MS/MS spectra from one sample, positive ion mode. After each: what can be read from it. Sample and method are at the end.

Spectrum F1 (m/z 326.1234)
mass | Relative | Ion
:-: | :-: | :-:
85.0286 | 183 | C4H5O2+
220.0967 | 193 | C12H14NO3+
234.0772 | 170 | C12H12NO4+ (loss of C3H8O3)
234.1131 | 202 | C13H16NO3+ (loss of C2H4O4)
248.0914 | 267 | C13H14NO4+ (loss of C2H6O3)
262.1085 | 323 | C14H16NO4+ (loss of CH2O2 + H2O)
266.1024 | 222 | C13H16NO5+ (loss of C2H4O2)
276.0872 | 155 | C14H14NO5+ (loss of CH6O2)
280.1188 | 555 | C14H18NO5+ (loss of CH2O2)
290.1032 | 318 | C15H16NO5+ (loss of 2 H2O)
291.0959 | 206 | 
294.0973 | 337 | C14H16NO6+ (loss of CH4O)
308.0779 | 169 | 
308.1136 | 1000 | C15H18NO6+ (loss of H2O)
308.1507 | 253 | 
308.1867 | 158 | 
309.1427 | 253 | 
326.1241 | 971 | C15H20NO7+ precursor
Assignment: Likely formula C15H19NO7 ([M+H]+, ion C15H20NO7+). RT = 197 s

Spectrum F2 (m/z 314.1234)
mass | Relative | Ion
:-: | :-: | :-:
111.0442 | 208 | C6H7O2+
190.0852 | 194 | 
208.0973 | 326 | C11H14NO3+
236.0914 | 331 | C12H14NO4+ (loss of C2H6O3)
250.1084 | 416 | C13H16NO4+ (loss of CH2O2 + H2O)
251.0903 | 241 | 
254.1016 | 352 | 
264.0871 | 234 | C13H14NO5+ (loss of CH6O2)
268.1182 | 353 | C13H18NO5+ (loss of CH2O2)
268.1910 | 844 | 
278.1038 | 373 | 
279.0874 | 211 | C14H15O6+ (loss of H2O + NH3)
279.1245 | 218 | 
282.0970 | 422 | C13H16NO6+ (loss of CH4O)
296.1129 | 1000 | C14H18NO6+ (loss of H2O)
296.1495 | 528 | 
296.1859 | 309 | 
314.1230 | 605 | C14H20NO7+ precursor
Assignment: The ion is C14H20NO7+. RT = 198 s

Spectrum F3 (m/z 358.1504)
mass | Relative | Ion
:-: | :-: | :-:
87.0443 | 280 | C4H7O2+
89.0599 | 651 | C4H9O2+
103.0391 | 1000 | C4H7O3+
114.0916 | 107 | 
131.0706 | 115 | C6H11O3+
133.0862 | 563 | C6H13O3+
147.0654 | 125 | C6H11O4+
177.1129 | 101 | C8H17O4+
277.1076 | 148 | C15H17O5+ (loss of CH7NO3)
294.0956 | 108 | 
295.1187 | 130 | C15H19O6+ (loss of CH5NO2)
305.1021 | 151 | C16H17O6+ (loss of 2 H2O + NH3)
308.1124 | 94 | C15H18NO6+ (loss of CH6O2)
323.1134 | 243 | C16H19O7+ (loss of H2O + NH3)
340.1036 | 148 | 
340.1409 | 109 | 
341.1237 | 207 | C16H21O8+ (loss of NH3)
341.1830 | 267 | 
Assignment: The ion is C16H24NO8+. RT = 199 s

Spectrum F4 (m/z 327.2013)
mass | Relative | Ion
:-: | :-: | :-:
87.0443 | 30 | 
89.0599 | 1000 | C4H9O2+
107.0705 | 18 | 
133.0861 | 583 | C6H13O3+
177.1125 | 126 | C8H17O4+
203.0703 | 12 | 
217.0865 | 13 | 
221.1389 | 11 | 
239.1493 | 20 | 
263.0918 | 18 | 
281.0999 | 12 | 
283.1752 | 27 | 
291.0882 | 12 | 
295.1283 | 12 | 
309.1010 | 15 | 
309.1418 | 17 | 
310.1267 | 15 | 
327.2002 | 122 | C14H31O8+ precursor
Assignment: The ion is C14H31O8+. RT = 199 s

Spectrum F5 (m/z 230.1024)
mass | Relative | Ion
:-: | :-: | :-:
98.0966 | 10 | 
100.0757 | 15 | 
109.0649 | 15 | 
124.0758 | 119 | C7H10NO+
125.0593 | 11 | 
127.0755 | 14 | 
138.0916 | 29 | 
142.0864 | 22 | 
152.0707 | 88 | C8H10NO2+ (loss of C2H6O3)
153.0547 | 12 | 
166.0855 | 16 | 
170.0813 | 455 | C8H12NO3+ (loss of C2H4O2)
184.0969 | 30 | 
198.0763 | 1000 | C9H12NO4+ (loss of CH4O)
198.1137 | 27 | 
212.0928 | 12 | 
212.1273 | 12 | 
230.1010 | 17 | C10H16NO5+ precursor
Assignment: Likely formula C10H15NO5 ([M+H]+, ion C10H16NO5+). RT = 213 s

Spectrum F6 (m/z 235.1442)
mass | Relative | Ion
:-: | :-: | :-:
119.0855 | 13 | 
124.0759 | 17 | 
146.0840 | 32 | 
147.0804 | 16 | 
161.0960 | 14 | 
175.1236 | 46 | C11H15N2+ (loss of C2H4O2)
188.0946 | 32 | 
189.0896 | 20 | 
189.1404 | 13 | 
190.0864 | 14 | 
190.1226 | 15 | 
202.1102 | 16 | 
203.1180 | 1000 | C12H15N2O+ (loss of CH4O)
217.0471 | 15 | 
217.0998 | 13 | 
217.1339 | 200 | C13H17N2O+ (loss of H2O)
218.0811 | 13 | 
235.1449 | 661 | C13H19N2O2+ precursor
Assignment: Likely formula C13H18N2O2 ([M+H]+, ion C13H19N2O2+). RT = 214 s

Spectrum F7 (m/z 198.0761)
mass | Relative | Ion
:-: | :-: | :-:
81.0702 | 63 | C6H9+
109.0650 | 59 | C7H9O+ (loss of C2H3NO3)
124.0394 | 69 | C6H6NO2+ (loss of C3H6O2)
124.0758 | 625 | C7H10NO+ (loss of C2H2O3)
124.1122 | 98 | 
138.0549 | 102 | C7H8NO2+ (loss of C2H4O2)
138.0914 | 118 | 
152.0700 | 166 | C8H10NO2+ (loss of CH2O2)
152.1069 | 57 | 
153.0913 | 117 | 
156.0656 | 122 | C7H10NO3+ (loss of C2H2O)
166.0498 | 66 | C8H8NO3+ (loss of CH4O)
166.0862 | 152 | 
170.0814 | 1000 | C8H12NO3+ (loss of CO)
180.0643 | 89 | 
180.1013 | 121 | 
181.0860 | 129 | 
198.0759 | 613 | C9H12NO4+ precursor
Assignment: The ion is C9H12NO4+. RT = 216 s

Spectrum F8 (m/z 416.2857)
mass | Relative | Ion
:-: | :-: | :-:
89.0599 | 1000 | C4H9O2+
103.0391 | 99 | C4H7O3+
133.0861 | 916 | C6H13O3+
177.1126 | 345 | C8H17O4+
275.0915 | 118 | 
289.1073 | 114 | 
307.1165 | 89 | 
317.1025 | 110 | 
321.0966 | 100 | 
335.1128 | 205 | 
345.1342 | 100 | 
353.1230 | 183 | 
363.1063 | 213 | 
363.1465 | 145 | 
371.2278 | 613 | C16H35O9+ (loss of C2H7N)
381.1163 | 312 | 
381.1565 | 94 | 
399.1258 | 152 | 
Assignment: Likely formula C18H38O9 ([M+NH4]+, ion C18H42NO9+). Likely class: Organooxygen compounds. RT = 219 s

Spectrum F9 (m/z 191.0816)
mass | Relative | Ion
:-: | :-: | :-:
91.0541 | 6 | 
105.0700 | 6 | 
117.0698 | 9 | 
119.0857 | 6 | 
130.0652 | 6 | 
131.0854 | 10 | 
145.0650 | 7 | 
145.1014 | 16 | 
147.0554 | 512 | C8H7N2O+ (loss of C2H4O)
163.0745 | 10 | 
163.0869 | 8 | 
173.0712 | 383 | C10H9N2O+ (loss of H2O)
173.1077 | 19 | 
191.0818 | 1000 | C10H11N2O2+ precursor
Assignment: Likely formula C10H10N2O2 ([M+H]+, ion C10H11N2O2+). RT = 221 s.
Structure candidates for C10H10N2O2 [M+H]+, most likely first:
- 3-(2-Hydroxyethyl)quinazolin-4(3H)-one, O=c1c2ccccc2ncn1CCO: 0.10
- 2-[(1S)-1-hydroxyethyl]-1H-quinazolin-4-one, CC(O)c1nc(O)c2ccccc2n1: 0.05
- other: 0.85

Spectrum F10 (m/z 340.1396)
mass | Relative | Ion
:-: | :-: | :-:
234.1123 | 147 | C13H16NO3+
248.0916 | 155 | C13H14NO4+ (loss of C3H8O3)
262.1063 | 274 | 
276.0892 | 180 | 
276.1242 | 271 | C15H18NO4+ (loss of CH2O2 + H2O)
280.1181 | 208 | C14H18NO5+ (loss of C2H4O2)
290.1023 | 216 | C15H16NO5+ (loss of CH6O2)
294.1332 | 244 | C15H20NO5+ (loss of CH2O2)
304.1187 | 296 | C16H18NO5+ (loss of 2 H2O)
304.1551 | 129 | 
305.1035 | 140 | 
308.1130 | 467 | C15H18NO6+ (loss of CH4O)
322.0929 | 277 | 
322.1296 | 721 | C16H20NO6+ (loss of H2O)
322.1661 | 170 | 
322.2017 | 142 | 
323.1135 | 177 | C16H19O7+ (loss of NH3)
340.1409 | 1000 | C16H22NO7+ precursor
Assignment: The ion is C16H22NO7+. RT = 221 s

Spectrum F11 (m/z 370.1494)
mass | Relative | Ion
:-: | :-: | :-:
252.1226 | 412 | C13H18NO4+
289.1071 | 388 | C16H17O5+ (loss of CH7NO3)
292.0824 | 395 | C14H14NO6+ (loss of C3H10O2)
292.1186 | 374 | C15H18NO5+ (loss of C2H6O3)
296.1130 | 360 | C14H18NO6+ (loss of C3H6O2)
306.0996 | 410 | 
306.1358 | 354 | 
307.1188 | 383 | C16H19O6+ (loss of CH5NO2)
310.1286 | 376 | C15H20NO6+ (loss of C2H4O2)
317.1024 | 396 | C17H17O6+ (loss of 2 H2O + NH3)
320.1133 | 442 | C16H18NO6+ (loss of CH6O2)
334.1305 | 523 | 
335.1130 | 695 | C17H19O7+ (loss of H2O + NH3)
338.1248 | 589 | C16H20NO7+ (loss of CH4O)
352.1043 | 549 | 
352.1400 | 863 | C17H22NO7+ (loss of H2O)
353.1229 | 711 | C17H21O8+ (loss of NH3)
370.1515 | 1000 | C17H24NO8+ precursor
Assignment: Best ion formula, uncertain: C17H24NO8+. RT = 222 s

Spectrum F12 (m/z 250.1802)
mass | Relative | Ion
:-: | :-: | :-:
91.0544 | 254 | C7H7+
122.0967 | 14 | C8H12N+
158.1178 | 112 | C8H16NO2+ (loss of C7H8)
162.0902 | 15 | 
190.0501 | 23 | 
190.0856 | 31 | 
190.1227 | 14 | C12H16NO+ (loss of C3H8O)
204.0654 | 22 | 
204.1016 | 45 | 
218.0793 | 17 | 
218.1153 | 15 | 
222.1128 | 16 | 
232.0605 | 44 | 
232.0963 | 99 | 
232.1326 | 65 | 
232.1527 | 14 | 
232.1725 | 15 | 
250.1805 | 1000 | C15H24NO2+ precursor
Assignment: The ion is C15H24NO2+. RT = 223 s.
Structure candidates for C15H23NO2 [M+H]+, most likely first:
- 8-(benzylamino)octanoic acid, O=C(O)CCCCCCCNCc1ccccc1: 0.27
- 6-(1-phenylpropan-2-ylamino)hexanoic acid, CC(Cc1ccccc1)NCCCCCC(=O)O: 0.10
- other: 0.63

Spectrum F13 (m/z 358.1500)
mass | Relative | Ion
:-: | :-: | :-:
89.0599 | 1000 | C4H9O2+
133.0861 | 586 | C6H13O3+
177.1130 | 230 | C8H17O4+
189.0910 | 260 | C12H13O2+
203.0701 | 218 | 
217.0866 | 274 | C13H13O3+
249.1116 | 212 | C14H17O4+
259.0960 | 262 | C15H15O4+ (loss of CH9NO4)
277.1082 | 487 | C15H17O5+ (loss of CH7NO3)
295.1189 | 443 | C15H19O6+ (loss of CH5NO2)
305.1034 | 445 | C16H17O6+ (loss of 2 H2O + NH3)
308.0827 | 238 | 
308.1146 | 228 | 
323.1143 | 877 | 
323.1504 | 216 | 
326.1246 | 230 | C15H20NO7+ (loss of CH4O)
340.1412 | 375 | 
341.1235 | 676 | C16H21O8+ (loss of NH3)
Assignment: The ion is C16H24NO8+. RT = 224 s

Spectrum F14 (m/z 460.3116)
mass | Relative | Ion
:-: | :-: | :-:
87.0442 | 62 | C4H7O2+
89.0599 | 1000 | C4H9O2+
95.0492 | 37 | 
133.0861 | 908 | C6H13O3+
177.1125 | 294 | C8H17O4+
221.1388 | 61 | C10H21O5+
283.1748 | 55 | C12H27O7+
327.1999 | 38 | 
361.1289 | 45 | 
371.2275 | 49 | C16H35O9+ (loss of C4H11NO)
379.1440 | 50 | 
397.1494 | 41 | 
407.1373 | 70 | 
415.2538 | 488 | C18H39O10+ (loss of C2H7N)
425.1493 | 83 | 
442.1602 | 44 | 
447.3445 | 53 | 
460.3128 | 131 | C20H46NO10+ precursor
Assignment: Likely formula C20H42O10 ([M+NH4]+, ion C20H46NO10+). RT = 231 s

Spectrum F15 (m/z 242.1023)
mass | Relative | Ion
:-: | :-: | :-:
122.0601 | 32 | 
124.0758 | 31 | 
136.0757 | 44 | C8H10NO+
138.0914 | 27 | 
150.0552 | 40 | C8H8NO2+ (loss of C3H8O3)
154.0862 | 21 | 
164.0704 | 63 | C9H10NO2+ (loss of C2H6O3)
166.0859 | 23 | 
168.0656 | 58 | C8H10NO3+ (loss of C3H6O2)
178.0500 | 25 | 
182.0813 | 212 | C9H12NO3+ (loss of C2H4O2)
192.0656 | 218 | C10H10NO3+ (loss of CH6O2)
196.0968 | 28 | 
196.1697 | 78 | 
210.0763 | 1000 | C10H12NO4+ (loss of CH4O)
224.0912 | 34 | 
224.1253 | 15 | 
242.0989 | 79 | 
Assignment: Likely formula C11H15NO5 ([M+H]+, ion C11H16NO5+). RT = 231 s

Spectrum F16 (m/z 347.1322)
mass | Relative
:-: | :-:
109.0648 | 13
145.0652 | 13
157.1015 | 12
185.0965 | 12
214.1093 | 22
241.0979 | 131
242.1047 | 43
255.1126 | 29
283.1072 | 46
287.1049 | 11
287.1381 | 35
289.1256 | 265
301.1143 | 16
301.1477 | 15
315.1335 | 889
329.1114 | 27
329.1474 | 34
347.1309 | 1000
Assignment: Unassigned. RT = 232 s

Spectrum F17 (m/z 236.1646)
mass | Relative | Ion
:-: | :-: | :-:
86.0966 | 14 | C5H12N+
96.0808 | 16 | C6H10N+
105.0700 | 35 | C8H9+
114.0915 | 47 | C6H12NO+
119.0857 | 38 | C9H11+
152.1073 | 14 | C9H14NO+ (loss of C5H8O)
176.0697 | 11 | 
176.1059 | 14 | 
177.1030 | 18 | 
190.0857 | 14 | 
190.1228 | 52 | C12H16NO+ (loss of C2H6O)
204.0655 | 11 | 
204.1025 | 20 | 
208.1694 | 10 | C13H22NO+ (loss of CO)
218.0826 | 21 | 
218.1185 | 86 | 
218.1541 | 194 | C14H20NO+ (loss of H2O)
236.1647 | 1000 | C14H22NO2+ precursor
Assignment: The ion is C14H22NO2+. RT = 232 s

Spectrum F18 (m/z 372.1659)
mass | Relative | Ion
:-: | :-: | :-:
273.1122 | 417 | C16H17O4+ (loss of CH9NO4)
277.1071 | 239 | C15H17O5+ (loss of C2H9NO3)
291.1225 | 675 | C16H19O5+ (loss of CH7NO3)
294.0985 | 409 | C14H16NO6+ (loss of C3H10O2)
301.1072 | 276 | C17H17O5+ (loss of H9NO3)
308.1157 | 410 | 
309.0963 | 311 | C15H17O7+ (loss of C2H9NO)
309.1335 | 444 | C16H21O6+ (loss of CH5NO2)
319.1177 | 665 | C17H19O6+ (loss of 2 H2O + NH3)
322.0935 | 309 | 
336.1103 | 293 | 
336.1459 | 239 | 
337.0913 | 339 | 
337.1285 | 1000 | C17H21O7+ (loss of H2O + NH3)
340.1012 | 335 | 
354.1147 | 375 | 
354.1541 | 240 | C17H24NO7+ (loss of H2O)
355.1401 | 686 | C17H23O8+ (loss of NH3)
Assignment: The ion is C17H26NO8+. RT = 233 s

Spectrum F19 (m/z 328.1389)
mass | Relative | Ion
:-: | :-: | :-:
247.0960 | 235 | C14H15O4+ (loss of CH7NO3)
247.1333 | 185 | 
250.1068 | 293 | C13H16NO4+ (loss of C2H6O3)
264.1238 | 233 | C14H18NO4+ (loss of CH2O2 + H2O)
265.1052 | 320 | 
268.1182 | 248 | C13H18NO5+ (loss of C2H4O2)
275.1275 | 225 | 
278.1024 | 274 | C14H16NO5+ (loss of CH6O2)
282.1336 | 205 | C14H20NO5+ (loss of CH2O2)
292.1190 | 299 | C15H18NO5+ (loss of 2 H2O)
293.1016 | 439 | C15H17O6+ (loss of H2O + NH3)
293.1381 | 323 | 
296.1125 | 316 | C14H18NO6+ (loss of CH4O)
310.0924 | 190 | 
310.1280 | 738 | C15H20NO6+ (loss of H2O)
311.1127 | 441 | C15H19O7+ (loss of NH3)
311.1492 | 196 | 
328.1376 | 1000 | C15H22NO7+ precursor
Assignment: The ion is C15H22NO7+. RT = 233 s

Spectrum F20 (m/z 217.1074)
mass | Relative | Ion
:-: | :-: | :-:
83.0494 | 266 | C5H7O+
97.0649 | 108 | C6H9O+
101.0598 | 107 | C5H9O2+
104.0344 | 41 | 
111.0442 | 1000 | C6H7O2+
115.0755 | 269 | C6H11O2+
123.0804 | 62 | C8H11O+ (loss of C2H6O4)
129.0547 | 443 | C6H9O3+ (loss of C4H8O2)
139.0753 | 50 | C8H11O2+ (loss of C2H6O3)
143.0704 | 160 | C7H11O3+ (loss of C3H6O2)
155.0704 | 89 | C8H11O3+ (loss of C2H6O2)
157.0863 | 54 | C8H13O3+ (loss of C2H4O2)
161.0812 | 101 | C7H13O4+ (loss of C3H4O)
167.0707 | 40 | C9H11O3+ (loss of CH6O2)
171.1171 | 41 | 
172.0975 | 56 | 
173.0816 | 89 | C8H13O4+ (loss of C2H4O)
217.1068 | 365 | C10H17O5+ precursor
Assignment: The ion is C10H17O5+. RT = 234 s

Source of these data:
Source given for the study: environmental samples
MS platform: Q-Exactive
Study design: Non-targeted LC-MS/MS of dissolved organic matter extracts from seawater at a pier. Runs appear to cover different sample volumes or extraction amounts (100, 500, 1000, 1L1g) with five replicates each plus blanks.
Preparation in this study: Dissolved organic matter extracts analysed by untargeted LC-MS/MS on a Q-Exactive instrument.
Method: Q-Exactive LC-MS/MS
Material: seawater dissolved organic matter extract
Title: DOM Scripps Pier - 02162016
Accession: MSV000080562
